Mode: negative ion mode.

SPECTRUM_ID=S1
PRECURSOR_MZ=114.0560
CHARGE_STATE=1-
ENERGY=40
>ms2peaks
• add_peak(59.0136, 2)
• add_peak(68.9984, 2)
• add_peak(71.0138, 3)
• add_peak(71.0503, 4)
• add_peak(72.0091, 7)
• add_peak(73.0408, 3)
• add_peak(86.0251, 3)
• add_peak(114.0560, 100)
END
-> Ion C5H8NO2-, likely [M-H]- of C5H9NO2; structure open. Elutes at 145 s.
Peak assignments: 114.0560 precursor; 86.0251 C3H4NO2- loss of C2H4; 72.0091 C2H2NO2- loss of C3H6; 71.0503 C4H7O- loss of HNCO; 71.0138 C3H3O2- loss of C2H5N; 68.9984 C3HO2- loss of C2H7N; 59.0136 C2H3O2- loss of C3H5N
Possible structures for C5H9NO2 [M-H]- (probability): 0.05 4-methylazetidine-2-carboxylic acid, CC1CC(C(=O)O)N1; 0.05 2-hydroxypent-4-enamide, C=CCC(O)C(N)=O; 0.05 Proline, O=C(O)C1CCCN1; 0.04 Allylglycine, C=CCC(N)C(=O)O; 0.81 none of these

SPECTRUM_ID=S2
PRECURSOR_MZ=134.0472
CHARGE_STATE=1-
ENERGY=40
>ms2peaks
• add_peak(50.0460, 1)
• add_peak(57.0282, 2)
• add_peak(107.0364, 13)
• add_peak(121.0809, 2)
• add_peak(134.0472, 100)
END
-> The ion is C5H4N5-. Elutes at 146 s.
Peak assignments: 134.0472 precursor; 107.0364 C4H3N4- loss of HCN

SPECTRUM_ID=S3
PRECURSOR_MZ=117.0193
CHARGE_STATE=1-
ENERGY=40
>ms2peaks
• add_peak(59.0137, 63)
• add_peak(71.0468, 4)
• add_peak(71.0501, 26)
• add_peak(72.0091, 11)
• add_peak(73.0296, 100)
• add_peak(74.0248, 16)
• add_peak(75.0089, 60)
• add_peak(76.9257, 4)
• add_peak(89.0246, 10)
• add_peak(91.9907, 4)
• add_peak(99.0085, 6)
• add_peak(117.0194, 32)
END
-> The ion is C4H5O4-. Elutes at 148 s.
Peak assignments: 117.0194 precursor; 99.0085 C4H3O3- loss of H2O; 89.0246 C3H5O3- loss of CO; 75.0089 C2H3O3- loss of C2H2O; 73.0296 C3H5O2- loss of CO2; 59.0137 C2H3O2- loss of C2H2O2

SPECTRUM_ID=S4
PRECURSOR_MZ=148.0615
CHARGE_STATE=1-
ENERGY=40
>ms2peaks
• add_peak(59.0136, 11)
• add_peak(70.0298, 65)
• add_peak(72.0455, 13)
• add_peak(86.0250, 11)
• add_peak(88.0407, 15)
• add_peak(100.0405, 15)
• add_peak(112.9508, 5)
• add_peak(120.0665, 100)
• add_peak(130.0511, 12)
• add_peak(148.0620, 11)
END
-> The ion is C5H10NO4-. Elutes at 148 s.
Peak assignments: 148.0620 precursor; 130.0511 C5H8NO3- loss of H2O; 120.0665 C4H10NO3- loss of CO; 100.0405 C4H6NO2- loss of CH4O2; 88.0407 C3H6NO2- loss of C2H4O2; 86.0250 C3H4NO2- loss of C2H6O2; 72.0455 C3H6NO- loss of C2H4O3; 70.0298 C3H4NO- loss of C2H6O3; 59.0136 C2H3O2- loss of C3H7NO2

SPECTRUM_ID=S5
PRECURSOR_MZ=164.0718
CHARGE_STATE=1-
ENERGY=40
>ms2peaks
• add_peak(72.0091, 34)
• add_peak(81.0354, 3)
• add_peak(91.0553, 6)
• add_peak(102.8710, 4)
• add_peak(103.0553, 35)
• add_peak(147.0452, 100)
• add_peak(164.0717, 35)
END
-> [M-H]- of C9H11NO2: Phenylalanine, NC(Cc1ccccc1)C(=O)O, or an isomer much like it. Likely class: Carboxylic acids and derivatives. Elutes at 153 s.
Peak assignments: 164.0717 precursor; 147.0452 C9H7O2- loss of NH3; 103.0553 C8H7- loss of CH3NO2; 91.0553 C7H7- loss of C2H3NO2; 72.0091 C2H2NO2- loss of C7H8
Possible structures for C9H11NO2 [M-H]- (probability): 0.48 Phenylalanine, NC(Cc1ccccc1)C(=O)O; 0.52 none of these

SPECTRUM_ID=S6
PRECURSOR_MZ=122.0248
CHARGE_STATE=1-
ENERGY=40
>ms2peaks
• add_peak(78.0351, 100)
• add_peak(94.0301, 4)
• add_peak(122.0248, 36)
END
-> Ion C6H4NO2-, likely [M-H]- of C6H5NO2; structure open. Likely class: Pyridines and derivatives. Elutes at 153 s.
Peak assignments: 122.0248 precursor; 78.0351 C5H4N- loss of CO2
Possible structures for C6H5NO2 [M-H]- (probability): 0.18 nicotinic acid, O=C(O)c1cccnc1; 0.10 Isonicotinic acid, O=C(O)c1ccncc1; 0.72 none of these

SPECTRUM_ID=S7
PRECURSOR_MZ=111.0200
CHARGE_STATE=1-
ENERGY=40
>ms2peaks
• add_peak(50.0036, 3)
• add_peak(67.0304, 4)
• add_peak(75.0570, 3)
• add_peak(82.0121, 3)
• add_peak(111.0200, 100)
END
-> The ion is C4H3N2O2-. Elutes at 155 s.
Peak assignments: 111.0200 precursor; 67.0304 C3H3N2- loss of CO2; 50.0036 C3N- loss of CH3NO2

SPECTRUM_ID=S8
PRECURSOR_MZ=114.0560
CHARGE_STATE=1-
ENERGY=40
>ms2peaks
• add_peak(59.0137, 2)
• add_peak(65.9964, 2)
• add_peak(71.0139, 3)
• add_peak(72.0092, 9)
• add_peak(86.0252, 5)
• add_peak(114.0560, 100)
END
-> Ion C5H8NO2-, likely [M-H]- of C5H9NO2; structure open. Elutes at 157 s.
Peak assignments: 114.0560 precursor; 86.0252 C3H4NO2- loss of C2H4; 72.0092 C2H2NO2- loss of C3H6; 71.0139 C3H3O2- loss of C2H5N; 59.0137 C2H3O2- loss of C3H5N

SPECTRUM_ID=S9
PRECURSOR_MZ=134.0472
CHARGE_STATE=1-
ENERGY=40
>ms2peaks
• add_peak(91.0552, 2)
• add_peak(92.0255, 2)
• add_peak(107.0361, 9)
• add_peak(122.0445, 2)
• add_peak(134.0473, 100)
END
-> The ion is C5H4N5-. Elutes at 158 s.
Peak assignments: 134.0473 precursor; 107.0361 C4H3N4- loss of HCN; 92.0255 C4H2N3- loss of CH2N2

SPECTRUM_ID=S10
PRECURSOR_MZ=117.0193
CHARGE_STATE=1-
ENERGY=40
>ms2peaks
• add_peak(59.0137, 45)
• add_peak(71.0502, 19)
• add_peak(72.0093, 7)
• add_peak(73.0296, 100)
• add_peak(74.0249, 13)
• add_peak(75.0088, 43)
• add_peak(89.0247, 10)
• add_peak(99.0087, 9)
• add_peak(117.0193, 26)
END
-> Ion C4H5O4-, likely [M-H]- of C4H6O4; structure open. Elutes at 160 s.
Peak assignments: 117.0193 precursor; 99.0087 C4H3O3- loss of H2O; 89.0247 C3H5O3- loss of CO; 75.0088 C2H3O3- loss of C2H2O; 73.0296 C3H5O2- loss of CO2; 59.0137 C2H3O2- loss of C2H2O2
Possible structures for C4H6O4 [M-H]- (probability): 0.36 Succinic acid, O=C(O)CCC(=O)O; 0.64 none of these

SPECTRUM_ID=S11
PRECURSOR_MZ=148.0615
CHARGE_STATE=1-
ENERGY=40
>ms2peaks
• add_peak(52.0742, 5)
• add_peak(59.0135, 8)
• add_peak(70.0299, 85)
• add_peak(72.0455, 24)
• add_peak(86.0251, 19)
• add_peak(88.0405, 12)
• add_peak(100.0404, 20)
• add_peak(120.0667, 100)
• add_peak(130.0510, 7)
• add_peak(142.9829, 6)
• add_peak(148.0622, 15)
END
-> The ion is C5H10NO4-. Elutes at 160 s.
Peak assignments: 148.0622 precursor; 130.0510 C5H8NO3- loss of H2O; 120.0667 C4H10NO3- loss of CO; 100.0404 C4H6NO2- loss of CH4O2; 88.0405 C3H6NO2- loss of C2H4O2; 86.0251 C3H4NO2- loss of C2H6O2; 72.0455 C3H6NO- loss of C2H4O3; 70.0299 C3H4NO- loss of C2H6O3; 59.0135 C2H3O2- loss of C3H7NO2

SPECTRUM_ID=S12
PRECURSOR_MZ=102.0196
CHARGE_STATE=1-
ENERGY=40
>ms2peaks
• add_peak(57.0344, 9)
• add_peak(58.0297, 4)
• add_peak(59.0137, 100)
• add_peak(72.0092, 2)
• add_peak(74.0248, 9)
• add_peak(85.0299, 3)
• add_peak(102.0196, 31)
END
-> Ion C3H4NO3-, likely [M-H]- of C3H5NO3; structure open. Elutes at 162 s.
Peak assignments: 102.0196 precursor; 74.0248 C2H4NO2- loss of CO; 59.0137 C2H3O2- loss of HNCO
Possible structures for C3H5NO3 [M-H]- (probability): 0.15 N-formyl-N-hydroxyacetamide, CC(=O)N(O)C=O; 0.09 N-formylglycine, O=CNCC(=O)O; 0.03 3-hydroxy-2-oxopropanamide, NC(=O)C(=O)CO (in silico); 0.73 none of these

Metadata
Organism or sample type: Mus musculus
Mass spectrometer: Thermo Q Exactive Orbitrap
Preparation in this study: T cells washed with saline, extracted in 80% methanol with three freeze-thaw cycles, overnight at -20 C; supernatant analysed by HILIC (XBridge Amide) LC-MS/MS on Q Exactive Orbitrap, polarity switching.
Material: T cells
Extract: 80% methanol
Sample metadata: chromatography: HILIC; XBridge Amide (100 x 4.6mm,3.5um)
